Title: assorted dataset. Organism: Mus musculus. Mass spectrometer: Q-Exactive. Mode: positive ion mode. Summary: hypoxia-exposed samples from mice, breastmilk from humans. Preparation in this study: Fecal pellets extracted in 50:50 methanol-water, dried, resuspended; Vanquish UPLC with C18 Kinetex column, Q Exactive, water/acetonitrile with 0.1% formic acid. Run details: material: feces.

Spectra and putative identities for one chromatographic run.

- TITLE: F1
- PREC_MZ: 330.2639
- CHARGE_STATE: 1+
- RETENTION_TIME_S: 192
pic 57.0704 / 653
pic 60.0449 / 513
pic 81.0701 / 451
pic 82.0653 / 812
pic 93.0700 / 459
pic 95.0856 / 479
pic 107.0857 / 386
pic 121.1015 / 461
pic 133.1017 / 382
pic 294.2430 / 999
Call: C18H36NO4+; most likely C18H35NO4 as [M+H]+. No structure assigned. Estimated probability 0.96.
Fragment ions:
  57.0704 C4H9+
  60.0449 C2H6NO+
  81.0701 C6H9+
  82.0653 C5H8N+
  93.0700 C7H9+
  95.0856 C7H11+
  107.0857 C8H11+
  121.1015 C9H13+
  133.1017 C10H13+
  294.2430 C18H32NO2+ (loss of 2 H2O)

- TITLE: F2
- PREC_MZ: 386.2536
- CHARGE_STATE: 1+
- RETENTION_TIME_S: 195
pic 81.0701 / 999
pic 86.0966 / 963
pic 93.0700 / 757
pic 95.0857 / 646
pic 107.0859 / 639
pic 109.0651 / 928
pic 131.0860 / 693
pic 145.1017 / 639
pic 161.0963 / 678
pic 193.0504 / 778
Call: Composition C20H36NO6+; not identified further. Estimated probability 1.00.
Fragment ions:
  81.0701 C6H9+
  93.0700 C7H9+
  95.0857 C7H11+
  107.0859 C8H11+
  109.0651 C7H9O+
  131.0860 C10H11+
  145.1017 C11H13+
  161.0963 C11H13O+
  193.0504 C10H9O4+

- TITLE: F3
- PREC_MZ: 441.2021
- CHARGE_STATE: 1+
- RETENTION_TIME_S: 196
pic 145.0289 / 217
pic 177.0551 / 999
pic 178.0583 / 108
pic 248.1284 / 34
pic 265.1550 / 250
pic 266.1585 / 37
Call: [M+H]+, C24H28N2O6, COc1cc(C=CC(=O)NCCCCNC(=O)C=Cc2ccc(O)c(OC)c2)ccc1O, Diferuloyl putrescine [level 2].
Fragment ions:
  145.0289 C9H5O2+
  177.0551 C10H9O3+ feruloyl acylium
  248.1284 C14H18NO3+ (*CCCCNC(=O)C=Cc1ccc(O)c(OC)c1)
  265.1550 C14H21N2O3+ (*NCCCCNC(=O)C=Cc1ccc(O)c(OC)c1)

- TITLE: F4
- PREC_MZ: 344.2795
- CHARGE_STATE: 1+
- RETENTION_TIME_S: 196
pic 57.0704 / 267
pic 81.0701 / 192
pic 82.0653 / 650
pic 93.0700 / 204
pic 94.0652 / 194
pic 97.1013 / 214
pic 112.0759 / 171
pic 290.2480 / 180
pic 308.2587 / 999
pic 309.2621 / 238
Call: Composition C19H38NO4+; not identified further. Estimated probability 0.99.
Fragment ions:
  57.0704 C4H9+
  81.0701 C6H9+
  82.0653 C5H8N+
  93.0700 C7H9+
  94.0652 C6H8N+
  97.1013 C7H13+
  112.0759 C6H10NO+
  290.2480 C19H32NO+ (loss of 3 H2O)
  308.2587 C19H34NO2+ (loss of 2 H2O)

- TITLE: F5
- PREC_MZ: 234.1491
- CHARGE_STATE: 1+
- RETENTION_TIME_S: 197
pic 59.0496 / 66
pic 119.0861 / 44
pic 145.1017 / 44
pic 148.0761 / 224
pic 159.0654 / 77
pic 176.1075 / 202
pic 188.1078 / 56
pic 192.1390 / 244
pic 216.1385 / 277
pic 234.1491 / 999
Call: Composition C14H20NO2+; not identified further. Estimated probability 0.97.
Fragment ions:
  59.0496 C3H7O+
  119.0861 C9H11+
  145.1017 C11H13+ (loss of C3H7NO2)
  148.0761 C9H10NO+ (loss of C5H10O)
  176.1075 C11H14NO+ (loss of C3H6O)
  188.1078 C12H14NO+ (loss of C2H6O)
  192.1390 C12H18NO+ (loss of C2H2O)
  216.1385 C14H18NO+ (loss of H2O)
  234.1491 precursor

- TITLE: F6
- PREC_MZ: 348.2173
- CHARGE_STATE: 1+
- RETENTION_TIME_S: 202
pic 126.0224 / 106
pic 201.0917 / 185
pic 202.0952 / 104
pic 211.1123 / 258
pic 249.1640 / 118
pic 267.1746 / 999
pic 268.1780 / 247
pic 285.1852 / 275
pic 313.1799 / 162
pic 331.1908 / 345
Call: C20H30NO4+; most likely C20H26O4 as [M+NH4]+. No structure assigned. Estimated probability 0.97.
Structure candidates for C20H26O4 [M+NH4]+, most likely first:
  15-Hydroxy-7-oxodehydroabietic acid, CC(C)(O)c1ccc2c(c1)C(=O)CC1C(C)(C(=O)O)CCCC21C, p=0.12
  C=C1C(=O)C23CCC4C(C)(C(=O)O)CCCC4(C)C2=CCC1(O)C3, p=0.05
  C=C1C(=O)C23CCC4C5(C)CCCC4(OC5=O)C2(C)CCC1(O)C3, p=0.04
  something else, p=0.79
Fragment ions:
  201.0917 C13H13O2+
  249.1640 C19H21+ (loss of CH9NO4)
  267.1746 C19H23O+ (loss of CH7NO3)
  285.1852 C19H25O2+ (loss of CH5NO2)
  313.1799 C20H25O3+ (loss of H2O + NH3)
  331.1908 C20H27O4+ (loss of NH3)

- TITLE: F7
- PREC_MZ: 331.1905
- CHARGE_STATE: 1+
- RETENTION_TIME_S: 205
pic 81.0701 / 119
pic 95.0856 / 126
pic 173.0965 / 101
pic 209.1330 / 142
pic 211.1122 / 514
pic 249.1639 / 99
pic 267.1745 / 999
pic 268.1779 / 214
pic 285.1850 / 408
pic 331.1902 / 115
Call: Composition C20H27O4+; not identified further. Estimated probability 1.00.
Fragment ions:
  81.0701 C6H9+
  95.0856 C7H11+
  173.0965 C12H13O+
  209.1330 C16H17+
  211.1122 C15H15O+
  249.1639 C19H21+ (loss of CH6O4)
  267.1745 C19H23O+ (loss of CH2O2 + H2O)
  285.1850 C19H25O2+ (loss of CH2O2)
  331.1902 precursor

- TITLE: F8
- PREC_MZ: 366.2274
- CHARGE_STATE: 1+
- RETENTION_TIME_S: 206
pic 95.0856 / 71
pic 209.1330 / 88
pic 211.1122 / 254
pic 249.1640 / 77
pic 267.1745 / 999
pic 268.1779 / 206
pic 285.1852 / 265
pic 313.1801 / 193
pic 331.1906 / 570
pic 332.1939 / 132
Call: C20H32NO5+; most likely C20H28O5 as [M+NH4]+. No structure assigned. Estimated probability 0.93.
Fragment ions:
  95.0856 C7H11+
  249.1640 C19H21+
  267.1745 C19H23O+ (loss of CH9NO4)
  285.1852 C19H25O2+ (loss of CH7NO3)
  313.1801 C20H25O3+ (loss of 2 H2O + NH3)
  331.1906 C20H27O4+ (loss of H2O + NH3)
